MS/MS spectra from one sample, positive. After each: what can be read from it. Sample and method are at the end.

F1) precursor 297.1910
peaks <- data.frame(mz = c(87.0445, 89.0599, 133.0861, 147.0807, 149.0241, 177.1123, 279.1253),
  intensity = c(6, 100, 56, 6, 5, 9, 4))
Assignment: Composition C13H29O7+; not identified further. Likely class: Organooxygen compounds. Estimated probability 1.00. Eluted at 212 s.

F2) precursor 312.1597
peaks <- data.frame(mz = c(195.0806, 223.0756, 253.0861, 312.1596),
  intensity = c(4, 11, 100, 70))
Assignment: Composition C19H22NO3+; not identified further. Estimated probability 0.99. Eluted at 205 s.

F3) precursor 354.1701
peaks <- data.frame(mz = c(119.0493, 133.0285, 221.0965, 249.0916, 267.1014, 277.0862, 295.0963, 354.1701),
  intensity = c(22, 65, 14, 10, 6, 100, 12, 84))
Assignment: Composition C21H24NO4+; not identified further. Estimated probability 1.00. Eluted at 203 s.

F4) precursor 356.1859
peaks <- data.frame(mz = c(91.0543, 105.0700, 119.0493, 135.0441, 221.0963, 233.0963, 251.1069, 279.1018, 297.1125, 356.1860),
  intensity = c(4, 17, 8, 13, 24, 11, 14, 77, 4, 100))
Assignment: Composition C21H26NO4+; not identified further. Estimated probability 1.00. Eluted at 218 s.

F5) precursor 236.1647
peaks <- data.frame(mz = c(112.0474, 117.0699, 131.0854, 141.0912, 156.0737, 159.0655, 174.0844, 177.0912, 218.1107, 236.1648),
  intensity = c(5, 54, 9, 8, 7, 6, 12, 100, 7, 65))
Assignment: Composition C14H22NO2+; not identified further. Estimated probability 0.99. Eluted at 215 s.

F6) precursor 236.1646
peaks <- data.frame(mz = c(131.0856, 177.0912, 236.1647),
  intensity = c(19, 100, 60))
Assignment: Composition C14H22NO2+; not identified further. Estimated probability 0.96. Eluted at 189 s.

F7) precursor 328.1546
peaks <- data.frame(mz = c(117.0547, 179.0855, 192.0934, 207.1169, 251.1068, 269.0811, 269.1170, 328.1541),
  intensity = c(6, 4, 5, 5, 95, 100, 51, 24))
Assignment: Composition C19H22NO4+; not identified further. Estimated probability 0.99. Eluted at 208 s.

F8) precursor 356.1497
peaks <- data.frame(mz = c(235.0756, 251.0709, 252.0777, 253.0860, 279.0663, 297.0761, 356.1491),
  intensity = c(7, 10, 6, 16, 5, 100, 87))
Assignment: Tentative composition C20H22NO5+. Estimated probability 0.90. Eluted at 200 s.

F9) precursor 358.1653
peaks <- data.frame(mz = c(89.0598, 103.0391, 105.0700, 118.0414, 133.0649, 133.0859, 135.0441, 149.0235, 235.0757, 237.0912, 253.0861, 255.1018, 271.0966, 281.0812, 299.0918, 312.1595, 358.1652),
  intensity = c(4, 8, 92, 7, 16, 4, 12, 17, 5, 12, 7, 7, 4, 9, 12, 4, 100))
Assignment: Composition C20H24NO5+; not identified further. Estimated probability 0.99. Eluted at 209 s.

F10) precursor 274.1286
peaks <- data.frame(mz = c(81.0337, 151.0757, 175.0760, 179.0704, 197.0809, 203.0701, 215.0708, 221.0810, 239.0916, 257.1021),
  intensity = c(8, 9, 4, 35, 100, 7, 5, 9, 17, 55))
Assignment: C12H20NO6+; most likely C12H16O6 as [M+NH4]+. No structure assigned. Estimated probability 0.98. Eluted at 189 s.

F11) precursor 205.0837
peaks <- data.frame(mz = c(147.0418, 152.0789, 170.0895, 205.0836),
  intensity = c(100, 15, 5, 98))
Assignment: Composition C10H14NaO3+; not identified further. Another ion of the same compound would help confirm this. Estimated probability 0.98. Eluted at 177 s.

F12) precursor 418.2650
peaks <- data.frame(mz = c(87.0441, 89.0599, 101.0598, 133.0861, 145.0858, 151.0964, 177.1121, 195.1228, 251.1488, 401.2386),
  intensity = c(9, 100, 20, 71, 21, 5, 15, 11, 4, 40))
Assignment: C17H40NO10+; most likely C17H36O10 as [M+NH4]+. No structure assigned. Estimated probability 1.00. Eluted at 206 s.
Possible structures for C17H36O10 [M+NH4]+ (probability): OCCOCCOCCOCCOCCOCC(O)COCCOCCO (in silico) (0.08); OCCOCCOCCOCCOCC(O)COCCOCCOCCO (in silico) (0.07); not listed (0.85)

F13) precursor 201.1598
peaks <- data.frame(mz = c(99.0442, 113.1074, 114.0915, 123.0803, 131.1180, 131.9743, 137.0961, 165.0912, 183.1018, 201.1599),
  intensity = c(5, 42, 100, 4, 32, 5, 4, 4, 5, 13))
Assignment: C10H21N2O2+; most likely C10H20N2O2 as [M+H]+. No structure assigned. Estimated probability 0.95. Eluted at 217 s.

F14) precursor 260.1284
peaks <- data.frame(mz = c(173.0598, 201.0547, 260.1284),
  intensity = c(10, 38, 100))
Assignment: Composition C15H18NO3+; not identified further. Estimated probability 0.97. Eluted at 210 s.

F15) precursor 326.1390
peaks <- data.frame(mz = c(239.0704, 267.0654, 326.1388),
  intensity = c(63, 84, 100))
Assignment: Composition C19H20NO4+; not identified further. Estimated probability 0.92. Eluted at 204 s.

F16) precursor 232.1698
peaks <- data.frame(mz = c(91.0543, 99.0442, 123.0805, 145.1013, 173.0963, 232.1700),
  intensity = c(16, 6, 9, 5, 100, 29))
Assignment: Composition C15H22NO+; not identified further. Estimated probability 1.00. Eluted at 204 s.

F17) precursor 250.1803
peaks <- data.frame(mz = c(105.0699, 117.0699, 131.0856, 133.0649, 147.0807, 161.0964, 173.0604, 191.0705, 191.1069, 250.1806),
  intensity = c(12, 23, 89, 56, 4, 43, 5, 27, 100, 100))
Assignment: Composition C15H24NO2+; not identified further. Estimated probability 1.00. Eluted at 189 s.

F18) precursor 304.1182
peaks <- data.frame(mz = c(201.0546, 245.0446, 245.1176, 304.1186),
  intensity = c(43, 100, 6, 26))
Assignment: Tentative composition C16H18NO5+. Estimated probability 0.73. Eluted at 192 s.

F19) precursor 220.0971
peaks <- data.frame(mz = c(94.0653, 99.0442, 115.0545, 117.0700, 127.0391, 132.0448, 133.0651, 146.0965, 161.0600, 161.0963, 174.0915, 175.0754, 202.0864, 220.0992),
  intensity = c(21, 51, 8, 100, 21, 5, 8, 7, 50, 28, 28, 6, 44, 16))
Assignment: Composition C12H14NO3+; not identified further. Estimated probability 0.99. Eluted at 175 s.

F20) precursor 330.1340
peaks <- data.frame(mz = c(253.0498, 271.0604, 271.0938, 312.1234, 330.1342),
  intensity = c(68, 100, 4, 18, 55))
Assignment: Tentative composition C18H20NO5+. Estimated probability 0.87. Eluted at 212 s.

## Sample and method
Instrument: Q Exactive
Study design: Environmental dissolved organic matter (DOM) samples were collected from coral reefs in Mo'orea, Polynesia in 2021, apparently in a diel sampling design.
Run type: blank
Dataset: Moorea2021 Diel PearlJam Recharge
Repository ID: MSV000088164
